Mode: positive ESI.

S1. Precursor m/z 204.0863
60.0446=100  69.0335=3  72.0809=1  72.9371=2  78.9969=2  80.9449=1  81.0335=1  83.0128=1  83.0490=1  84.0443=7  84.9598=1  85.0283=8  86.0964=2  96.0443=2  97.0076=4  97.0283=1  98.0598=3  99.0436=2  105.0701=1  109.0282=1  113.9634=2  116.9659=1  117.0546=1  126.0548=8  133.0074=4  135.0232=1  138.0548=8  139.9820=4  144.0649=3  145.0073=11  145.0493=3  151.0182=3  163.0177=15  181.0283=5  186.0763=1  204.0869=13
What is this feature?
Composition C8H14NO5+; not identified further. Confidence 0.94. Observed at 6.6 min.
Possible structures (probability): N-Acetyl-glucopyranosylamine, CC(=O)NC1OC(CO)C(O)C(O)C1O as [M+H-H2O]+ (18%); N-acetylglucosamine, CC(=O)NC1C(O)OC(CO)C(O)C1O as [M+H-H2O]+ (6%); CC(=O)NC1C(O)C2COC(O2)C1O as [M+H]+ (6%); not listed (70%)
Annotated peaks: 60.0446 C2H6NO+; 84.0443 C4H6NO+; 85.0283 C4H5O2+; 126.0548 C6H8NO2+ (C2H6O3 lost); 138.0548 C7H8NO2+ (CH6O3 lost); 204.0869 precursor

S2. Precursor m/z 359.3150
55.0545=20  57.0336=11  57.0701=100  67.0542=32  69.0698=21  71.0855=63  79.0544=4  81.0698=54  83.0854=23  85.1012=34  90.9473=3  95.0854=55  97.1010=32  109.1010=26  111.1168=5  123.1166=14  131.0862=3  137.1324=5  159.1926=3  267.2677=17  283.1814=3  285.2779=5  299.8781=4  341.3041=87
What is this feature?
Likely formula C21H42O4 ([M+H]+, ion C21H43O4+). Likely class: Glycerolipids. Confidence 1.00. Observed at 6.6 min.
Annotated peaks: 55.0545 C4H7+; 57.0336 C3H5O+; 57.0701 C4H9+; 67.0542 C5H7+; 69.0698 C5H9+; 71.0855 C5H11+; 79.0544 C6H7+; 81.0698 C6H9+; 83.0854 C6H11+; 85.1012 C6H13+; 95.0854 C7H11+; 97.1010 C7H13+; 109.1010 C8H13+; 111.1168 C8H15+; 123.1166 C9H15+; 137.1324 C10H17+; 267.2677 C18H35O+ (C3H8O3 lost); 285.2779 C18H37O2+ (C3H6O2 lost); 341.3041 C21H41O3+ (H2O lost)

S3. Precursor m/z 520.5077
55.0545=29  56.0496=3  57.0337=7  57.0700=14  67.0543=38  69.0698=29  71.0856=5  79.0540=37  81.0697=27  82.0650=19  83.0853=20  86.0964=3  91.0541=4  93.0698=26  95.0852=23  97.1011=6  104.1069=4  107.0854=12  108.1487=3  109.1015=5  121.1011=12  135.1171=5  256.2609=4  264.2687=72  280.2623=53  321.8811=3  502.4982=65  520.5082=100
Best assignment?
Cer 18:1;O2/16:0, C34H67NO3, [M+H-H2O]+; ceramide by its class-specific fragments. Observed at 6.6 min.
Annotated peaks: 55.0545 C4H7+; 56.0496 C3H6N+; 57.0337 C3H5O+; 57.0700 C4H9+; 67.0543 C5H7+; 69.0698 C5H9+; 71.0856 C5H11+; 79.0540 C6H7+; 81.0697 C6H9+; 82.0650 C5H8N+; 83.0853 C6H11+; 91.0541 C7H7+; 93.0698 C7H9+; 95.0852 C7H11+; 97.1011 C7H13+; 107.0854 C8H11+; 109.1015 C8H13+; 121.1011 C9H13+; 135.1171 C10H15+; 264.2687 C18H34N+; 280.2623 C18H34NO+; 502.4982 C34H64NO+ (H2O lost); 520.5082 precursor

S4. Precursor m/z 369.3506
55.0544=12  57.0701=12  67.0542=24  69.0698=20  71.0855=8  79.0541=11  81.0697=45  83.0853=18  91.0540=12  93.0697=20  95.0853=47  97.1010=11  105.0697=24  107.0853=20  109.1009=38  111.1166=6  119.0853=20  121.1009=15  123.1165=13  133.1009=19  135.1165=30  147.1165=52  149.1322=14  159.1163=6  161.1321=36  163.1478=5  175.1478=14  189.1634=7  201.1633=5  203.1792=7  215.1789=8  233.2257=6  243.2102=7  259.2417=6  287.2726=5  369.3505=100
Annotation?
Composition C27H45+; not identified further. Likely class: Steroids and steroid derivatives. Confidence 1.00. Observed at 6.7 min.
Annotated peaks: 55.0544 C4H7+; 57.0701 C4H9+; 67.0542 C5H7+; 69.0698 C5H9+; 71.0855 C5H11+; 79.0541 C6H7+; 81.0697 C6H9+; 83.0853 C6H11+; 91.0540 C7H7+; 93.0697 C7H9+; 95.0853 C7H11+; 97.1010 C7H13+; 105.0697 C8H9+; 107.0853 C8H11+; 109.1009 C8H13+; 111.1166 C8H15+; 119.0853 C9H11+; 121.1009 C9H13+; 123.1165 C9H15+; 133.1009 C10H13+; 135.1165 C10H15+; 147.1165 C11H15+; 149.1322 C11H17+; 159.1163 C12H15+; 161.1321 C12H17+; 163.1478 C12H19+; 175.1478 C13H19+; 189.1634 C14H21+; 201.1633 C15H21+; 203.1792 C15H23+; 215.1789 C16H23+; 233.2257 C17H29+; 243.2102 C18H27+; 259.2417 C19H31+; 287.2726 C21H35+ (C6H10 lost); 369.3505 precursor

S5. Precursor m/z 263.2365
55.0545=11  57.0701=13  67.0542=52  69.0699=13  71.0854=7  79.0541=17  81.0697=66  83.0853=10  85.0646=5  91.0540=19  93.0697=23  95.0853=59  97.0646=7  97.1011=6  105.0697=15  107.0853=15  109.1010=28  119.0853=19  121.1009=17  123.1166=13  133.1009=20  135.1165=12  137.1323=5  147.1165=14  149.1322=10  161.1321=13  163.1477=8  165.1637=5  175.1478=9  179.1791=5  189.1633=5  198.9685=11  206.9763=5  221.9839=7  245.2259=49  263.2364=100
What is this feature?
Composition C18H31O+; not identified further. Likely class: Fatty Acyls. Confidence 1.00. Observed at 6.7 min.
Annotated peaks: 55.0545 C4H7+; 57.0701 C4H9+; 67.0542 C5H7+; 69.0699 C5H9+; 71.0854 C5H11+; 79.0541 C6H7+; 81.0697 C6H9+; 83.0853 C6H11+; 85.0646 C5H9O+; 91.0540 C7H7+; 93.0697 C7H9+; 95.0853 C7H11+; 97.0646 C6H9O+; 97.1011 C7H13+; 105.0697 C8H9+; 107.0853 C8H11+; 109.1010 C8H13+; 119.0853 C9H11+; 121.1009 C9H13+; 123.1166 C9H15+; 133.1009 C10H13+; 135.1165 C10H15+; 137.1323 C10H17+; 147.1165 C11H15+; 149.1322 C11H17+; 161.1321 C12H17+; 163.1477 C12H19+; 165.1637 C12H21+ (C6H10O lost); 175.1478 C13H19+ (C5H12O lost); 179.1791 C13H23+ (C5H8O lost); 189.1633 C14H21+ (C4H10O lost); 245.2259 C18H29+ (H2O lost); 263.2364 precursor

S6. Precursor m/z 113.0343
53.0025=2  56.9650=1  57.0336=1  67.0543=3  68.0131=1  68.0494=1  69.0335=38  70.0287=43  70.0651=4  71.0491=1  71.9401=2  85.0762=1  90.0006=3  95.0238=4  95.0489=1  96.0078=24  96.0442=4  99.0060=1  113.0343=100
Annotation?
Composition C4H5N2O2+; not identified further. Likely class: Diazines. Confidence 1.00. Observed at 6.7 min.
Annotated peaks: 53.0025 C3HO+ (CH4N2O lost); 70.0287 C3H4NO+ (HNCO lost); 95.0238 C4H3N2O+ (H2O lost); 96.0078 C4H2NO2+ (NH3 lost); 113.0343 precursor

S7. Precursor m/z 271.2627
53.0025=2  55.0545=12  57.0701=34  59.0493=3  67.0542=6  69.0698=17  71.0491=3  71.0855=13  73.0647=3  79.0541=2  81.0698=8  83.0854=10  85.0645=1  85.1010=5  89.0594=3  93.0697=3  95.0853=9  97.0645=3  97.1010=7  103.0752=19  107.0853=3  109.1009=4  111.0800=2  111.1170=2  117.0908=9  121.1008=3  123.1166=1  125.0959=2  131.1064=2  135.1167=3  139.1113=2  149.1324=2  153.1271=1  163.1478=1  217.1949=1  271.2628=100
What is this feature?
Likely formula C17H34O2 ([M+H]+, ion C17H35O2+). Likely class: Fatty Acyls. Confidence 0.99. Observed at 6.7 min.
Possible structures for C17H34O2 [M+H]+ (probability): Methyl hexadecanoate, CCCCCCCCCCCCCCCC(=O)OC (19%); not listed (81%)
Annotated peaks: 55.0545 C4H7+; 57.0701 C4H9+; 59.0493 C3H7O+; 67.0542 C5H7+; 69.0698 C5H9+; 71.0491 C4H7O+; 71.0855 C5H11+; 73.0647 C4H9O+; 79.0541 C6H7+; 81.0698 C6H9+; 83.0854 C6H11+; 85.1010 C6H13+; 93.0697 C7H9+; 95.0853 C7H11+; 97.0645 C6H9O+; 97.1010 C7H13+; 103.0752 C5H11O2+; 107.0853 C8H11+; 109.1009 C8H13+; 111.0800 C7H11O+; 111.1170 C8H15+; 117.0908 C6H13O2+; 121.1008 C9H13+; 123.1166 C9H15+; 125.0959 C8H13O+; 131.1064 C7H15O2+; 135.1167 C10H15+; 139.1113 C9H15O+; 149.1324 C11H17+; 271.2628 precursor

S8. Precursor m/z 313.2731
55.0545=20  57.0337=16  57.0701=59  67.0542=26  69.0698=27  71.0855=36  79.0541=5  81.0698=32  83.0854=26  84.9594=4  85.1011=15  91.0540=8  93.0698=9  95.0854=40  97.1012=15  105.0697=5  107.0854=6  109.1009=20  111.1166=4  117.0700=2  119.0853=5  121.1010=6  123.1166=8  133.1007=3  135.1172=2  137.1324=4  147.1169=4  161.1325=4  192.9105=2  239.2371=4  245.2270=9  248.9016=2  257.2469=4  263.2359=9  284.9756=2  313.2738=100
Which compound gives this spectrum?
Composition C19H37O3+; not identified further. Likely class: Glycerolipids. Confidence 1.00. Observed at 6.7 min.
Annotated peaks: 55.0545 C4H7+; 57.0337 C3H5O+; 57.0701 C4H9+; 67.0542 C5H7+; 69.0698 C5H9+; 71.0855 C5H11+; 79.0541 C6H7+; 81.0698 C6H9+; 83.0854 C6H11+; 85.1011 C6H13+; 91.0540 C7H7+; 93.0698 C7H9+; 95.0854 C7H11+; 97.1012 C7H13+; 105.0697 C8H9+; 107.0854 C8H11+; 109.1009 C8H13+; 111.1166 C8H15+; 119.0853 C9H11+; 121.1010 C9H13+; 123.1166 C9H15+; 133.1007 C10H13+; 137.1324 C10H17+; 147.1169 C11H15+; 161.1325 C12H17+; 239.2371 C16H31O+ (C3H6O2 lost); 257.2469 C16H33O2+ (C3H4O lost); 263.2359 C18H31O+ (CH6O2 lost); 313.2738 precursor

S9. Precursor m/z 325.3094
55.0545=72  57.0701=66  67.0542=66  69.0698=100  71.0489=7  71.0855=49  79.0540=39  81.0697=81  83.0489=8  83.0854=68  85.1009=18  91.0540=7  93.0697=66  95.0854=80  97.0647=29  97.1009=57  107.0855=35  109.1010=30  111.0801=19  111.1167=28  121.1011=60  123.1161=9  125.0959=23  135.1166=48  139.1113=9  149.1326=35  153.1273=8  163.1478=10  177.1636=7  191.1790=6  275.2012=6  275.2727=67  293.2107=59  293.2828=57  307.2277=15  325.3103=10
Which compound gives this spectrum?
Composition C21H41O2+; not identified further. Likely class: Fatty Acyls. Confidence 0.95. Observed at 6.7 min.
Annotated peaks: 55.0545 C4H7+; 57.0701 C4H9+; 67.0542 C5H7+; 69.0698 C5H9+; 71.0489 C4H7O+; 71.0855 C5H11+; 79.0540 C6H7+; 81.0697 C6H9+; 83.0489 C5H7O+; 83.0854 C6H11+; 85.1009 C6H13+; 91.0540 C7H7+; 93.0697 C7H9+; 95.0854 C7H11+; 97.0647 C6H9O+; 97.1009 C7H13+; 107.0855 C8H11+; 109.1010 C8H13+; 111.0801 C7H11O+; 111.1167 C8H15+; 121.1011 C9H13+; 123.1161 C9H15+; 125.0959 C8H13O+; 135.1166 C10H15+; 139.1113 C9H15O+; 149.1326 C11H17+; 153.1273 C10H17O+; 163.1478 C12H19+; 177.1636 C13H21+; 275.2727 C20H35+ (CH6O2 lost); 293.2828 C20H37O+ (CH4O lost); 325.3103 precursor

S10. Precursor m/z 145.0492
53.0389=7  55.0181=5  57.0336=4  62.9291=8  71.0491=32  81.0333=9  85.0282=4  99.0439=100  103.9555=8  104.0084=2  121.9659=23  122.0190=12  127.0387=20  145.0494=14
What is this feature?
Composition C6H9O4+; not identified further. Confidence 1.00. Observed at 6.7 min.
Annotated peaks: 53.0389 C4H5+ (C2H4O4 lost); 55.0181 C3H3O+ (C3H6O3 lost); 57.0336 C3H5O+ (C3H4O3 lost); 71.0491 C4H7O+ (C2H2O3 lost); 81.0333 C5H5O+ (CH2O2 + H2O lost); 85.0282 C4H5O2+ (C2H4O2 lost); 99.0439 C5H7O2+ (CH2O2 lost); 127.0387 C6H7O3+ (H2O lost); 145.0494 precursor

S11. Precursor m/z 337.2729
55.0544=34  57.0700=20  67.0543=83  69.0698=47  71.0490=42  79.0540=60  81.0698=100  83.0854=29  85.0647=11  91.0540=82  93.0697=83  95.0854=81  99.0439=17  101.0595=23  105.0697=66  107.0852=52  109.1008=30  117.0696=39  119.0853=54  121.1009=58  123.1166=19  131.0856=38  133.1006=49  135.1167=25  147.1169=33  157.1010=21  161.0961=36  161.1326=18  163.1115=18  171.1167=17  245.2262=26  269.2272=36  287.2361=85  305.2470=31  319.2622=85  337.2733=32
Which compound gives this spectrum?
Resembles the [M+H]+ spectrum of Oxandrolone (CC12COC(=O)CC1CCC1C2CCC2(C)C1CCC2(C)O, m/z 307.2268); the precursor differs by +C2H6. Likely C21H36O3, observed as [M+H]+. Treat the relationship as a lead only. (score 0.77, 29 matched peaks). Observed at 6.7 min.
Annotated peaks: 55.0544 C4H7+; 67.0543 C5H7+; 69.0698 C5H9+; 71.0490 C4H7O+; 79.0540 C6H7+; 81.0698 C6H9+; 83.0854 C6H11+; 91.0540 C7H7+; 93.0697 C7H9+; 95.0854 C7H11+; 105.0697 C8H9+; 107.0852 C8H11+; 109.1008 C8H13+; 117.0696 C9H9+; 119.0853 C9H11+; 121.1009 C9H13+; 123.1166 C9H15+; 131.0856 C10H11+; 133.1006 C10H13+; 135.1167 C10H15+; 147.1169 C11H15+; 157.1010 C12H13+; 161.1326 C12H17+; 171.1167 C13H15+; 319.2622 C21H35O2+ (H2O lost); 337.2733 precursor

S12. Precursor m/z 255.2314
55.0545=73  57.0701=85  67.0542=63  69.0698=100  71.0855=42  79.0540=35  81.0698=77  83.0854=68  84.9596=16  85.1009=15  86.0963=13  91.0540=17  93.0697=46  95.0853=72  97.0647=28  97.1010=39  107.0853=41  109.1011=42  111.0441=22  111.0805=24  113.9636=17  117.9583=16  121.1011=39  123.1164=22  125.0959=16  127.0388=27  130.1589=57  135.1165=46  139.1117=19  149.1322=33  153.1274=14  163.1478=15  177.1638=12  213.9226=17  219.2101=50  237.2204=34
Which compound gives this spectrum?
Level 2: 16-hydroxypalmitic acid | C16H32O3 | [M+H-H2O]+ | O=C(O)CCCCCCCCCCCCCCCO Branching and double-bond position are not determined by this spectrum. Class: Lipids and lipid-like molecules > Fatty Acyls. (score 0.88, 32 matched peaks). Observed at 6.7 min.
Annotated peaks: 55.0545 C4H7+; 57.0701 C4H9+; 67.0542 C5H7+; 69.0698 C5H9+; 71.0855 C5H11+; 79.0540 C6H7+; 81.0698 C6H9+; 83.0854 C6H11+; 85.1009 C6H13+; 91.0540 C7H7+; 93.0697 C7H9+; 95.0853 C7H11+; 97.0647 C6H9O+; 97.1010 C7H13+; 107.0853 C8H11+; 109.1011 C8H13+; 111.0805 C7H11O+; 121.1011 C9H13+; 123.1164 C9H15+; 125.0959 C8H13O+; 135.1165 C10H15+; 139.1117 C9H15O+; 153.1274 C10H17O+; 177.1638 C13H21+ (C3H10O2 lost); 219.2101 C16H27+ (2 H2O lost); 237.2204 C16H29O+ (H2O lost)

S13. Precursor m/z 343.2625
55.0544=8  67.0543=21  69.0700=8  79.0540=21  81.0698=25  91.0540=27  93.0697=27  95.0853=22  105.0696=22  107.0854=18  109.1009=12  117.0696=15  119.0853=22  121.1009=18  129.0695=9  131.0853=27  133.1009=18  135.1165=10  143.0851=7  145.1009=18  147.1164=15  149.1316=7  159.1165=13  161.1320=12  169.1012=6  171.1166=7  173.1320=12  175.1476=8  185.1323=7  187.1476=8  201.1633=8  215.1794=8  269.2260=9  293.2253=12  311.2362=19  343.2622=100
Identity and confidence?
Composition C23H35O2+; not identified further. Likely class: Fatty Acyls. Confidence 1.00. Observed at 6.8 min.
Annotated peaks: 55.0544 C4H7+; 67.0543 C5H7+; 69.0700 C5H9+; 79.0540 C6H7+; 81.0698 C6H9+; 91.0540 C7H7+; 93.0697 C7H9+; 95.0853 C7H11+; 105.0696 C8H9+; 107.0854 C8H11+; 109.1009 C8H13+; 117.0696 C9H9+; 119.0853 C9H11+; 121.1009 C9H13+; 129.0695 C10H9+; 131.0853 C10H11+; 133.1009 C10H13+; 135.1165 C10H15+; 143.0851 C11H11+; 145.1009 C11H13+; 147.1164 C11H15+; 149.1316 C11H17+; 159.1165 C12H15+; 161.1320 C12H17+; 169.1012 C13H13+; 171.1166 C13H15+; 173.1320 C13H17+; 175.1476 C13H19+; 185.1323 C14H17+; 187.1476 C14H19+; 201.1633 C15H21+; 215.1794 C16H23+; 269.2260 C20H29+ (C3H6O2 lost); 293.2253 C22H29+ (CH6O2 lost); 311.2362 C22H31O+ (CH4O lost); 343.2622 precursor

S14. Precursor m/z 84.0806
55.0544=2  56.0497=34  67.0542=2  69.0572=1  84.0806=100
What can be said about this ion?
Composition C5H10N+; not identified further. Confidence 1.00. Observed at 6.8 min.
Possible structures (probability): Prolinol, OCC1CCCN1 as [M+H-H2O]+ (21%); piperidin-3-ol, OC1CCCNC1 as [M+H-H2O]+ (10%); Tetrahydropyridine, C1=CNCCC1 as [M+H]+ (5%); not listed (64%)
Annotated peaks: 55.0544 C4H7+ (CH3N lost); 56.0497 C3H6N+ (C2H4 lost); 67.0542 C5H7+ (NH3 lost); 84.0806 precursor

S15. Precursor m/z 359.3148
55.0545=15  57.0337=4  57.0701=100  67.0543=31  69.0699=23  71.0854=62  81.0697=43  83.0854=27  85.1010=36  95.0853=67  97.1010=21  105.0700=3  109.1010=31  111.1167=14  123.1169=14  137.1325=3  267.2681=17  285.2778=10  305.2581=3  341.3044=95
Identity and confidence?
Likely formula C21H42O4 ([M+H]+, ion C21H43O4+). Likely class: Glycerolipids. Confidence 1.00. Observed at 6.8 min.
Annotated peaks: 55.0545 C4H7+; 57.0337 C3H5O+; 57.0701 C4H9+; 67.0543 C5H7+; 69.0699 C5H9+; 71.0854 C5H11+; 81.0697 C6H9+; 83.0854 C6H11+; 85.1010 C6H13+; 95.0853 C7H11+; 97.1010 C7H13+; 109.1010 C8H13+; 111.1167 C8H15+; 123.1169 C9H15+; 267.2681 C18H35O+ (C3H8O3 lost); 285.2778 C18H37O2+ (C3H6O2 lost); 341.3044 C21H41O3+ (H2O lost)

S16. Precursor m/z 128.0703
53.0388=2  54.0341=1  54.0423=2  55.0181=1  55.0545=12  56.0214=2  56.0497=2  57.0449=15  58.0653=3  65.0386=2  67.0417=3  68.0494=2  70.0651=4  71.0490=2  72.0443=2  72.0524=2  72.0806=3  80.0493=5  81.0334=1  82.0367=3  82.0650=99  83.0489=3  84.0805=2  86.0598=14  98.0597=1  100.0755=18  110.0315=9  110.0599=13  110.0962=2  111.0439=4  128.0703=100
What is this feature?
Composition C6H10NO2+; not identified further. Confidence 1.00. Observed at 6.8 min.
Annotated peaks: 55.0545 C4H7+ (C2H3NO2 lost); 80.0493 C5H6N+ (CH4O2 lost); 82.0650 C5H8N+ (CH2O2 lost); 86.0598 C4H8NO+ (C2H2O lost); 100.0755 C5H10NO+ (CO lost); 110.0599 C6H8NO+ (H2O lost); 111.0439 C6H7O2+ (NH3 lost); 128.0703 precursor

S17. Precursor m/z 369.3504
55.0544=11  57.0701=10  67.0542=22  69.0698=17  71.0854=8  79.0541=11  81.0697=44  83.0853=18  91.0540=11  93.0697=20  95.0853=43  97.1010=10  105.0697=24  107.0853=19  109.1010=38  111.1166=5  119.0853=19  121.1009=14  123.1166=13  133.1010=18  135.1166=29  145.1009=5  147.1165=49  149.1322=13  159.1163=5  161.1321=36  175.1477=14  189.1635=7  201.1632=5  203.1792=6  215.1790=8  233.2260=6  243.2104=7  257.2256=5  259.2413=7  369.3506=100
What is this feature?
Composition C27H45+; not identified further. Likely class: Steroids and steroid derivatives. Confidence 1.00. Observed at 6.8 min.
Annotated peaks: 55.0544 C4H7+; 57.0701 C4H9+; 67.0542 C5H7+; 69.0698 C5H9+; 71.0854 C5H11+; 79.0541 C6H7+; 81.0697 C6H9+; 83.0853 C6H11+; 91.0540 C7H7+; 93.0697 C7H9+; 95.0853 C7H11+; 97.1010 C7H13+; 105.0697 C8H9+; 107.0853 C8H11+; 109.1010 C8H13+; 111.1166 C8H15+; 119.0853 C9H11+; 121.1009 C9H13+; 123.1166 C9H15+; 133.1010 C10H13+; 135.1166 C10H15+; 145.1009 C11H13+; 147.1165 C11H15+; 149.1322 C11H17+; 159.1163 C12H15+; 161.1321 C12H17+; 175.1477 C13H19+; 189.1635 C14H21+; 201.1632 C15H21+; 203.1792 C15H23+; 215.1790 C16H23+; 233.2260 C17H29+; 243.2104 C18H27+; 257.2256 C19H29+; 259.2413 C19H31+; 369.3506 precursor

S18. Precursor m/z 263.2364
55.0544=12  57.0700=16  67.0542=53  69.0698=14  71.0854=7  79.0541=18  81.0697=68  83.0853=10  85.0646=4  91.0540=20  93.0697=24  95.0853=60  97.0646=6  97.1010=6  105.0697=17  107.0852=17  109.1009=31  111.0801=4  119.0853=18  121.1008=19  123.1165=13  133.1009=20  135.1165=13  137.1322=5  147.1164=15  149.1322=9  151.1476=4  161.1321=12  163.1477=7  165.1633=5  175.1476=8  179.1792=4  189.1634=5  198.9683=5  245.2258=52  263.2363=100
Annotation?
Composition C18H31O+; not identified further. Likely class: Fatty Acyls. Confidence 1.00. Observed at 6.8 min.
Annotated peaks: 55.0544 C4H7+; 57.0700 C4H9+; 67.0542 C5H7+; 69.0698 C5H9+; 71.0854 C5H11+; 79.0541 C6H7+; 81.0697 C6H9+; 83.0853 C6H11+; 85.0646 C5H9O+; 91.0540 C7H7+; 93.0697 C7H9+; 95.0853 C7H11+; 97.0646 C6H9O+; 97.1010 C7H13+; 105.0697 C8H9+; 107.0852 C8H11+; 109.1009 C8H13+; 111.0801 C7H11O+; 119.0853 C9H11+; 121.1008 C9H13+; 123.1165 C9H15+; 133.1009 C10H13+; 135.1165 C10H15+; 137.1322 C10H17+; 147.1164 C11H15+; 149.1322 C11H17+; 151.1476 C11H19+; 161.1321 C12H17+; 163.1477 C12H19+; 165.1633 C12H21+ (C6H10O lost); 175.1476 C13H19+ (C5H12O lost); 179.1792 C13H23+ (C5H8O lost); 189.1634 C14H21+ (C4H10O lost); 245.2258 C18H29+ (H2O lost); 263.2363 precursor

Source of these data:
Organism or sample type: Mus musculus
Acquired on: Q Exactive
Run details: time: 89 days; health: Chagas disease (infected); method: C8 reverse phase, positive ESI, Q Exactive Plus, ddMS2; material: stomach tissue; stomach position: left
Data set: Mice GIMap Stomach Positive
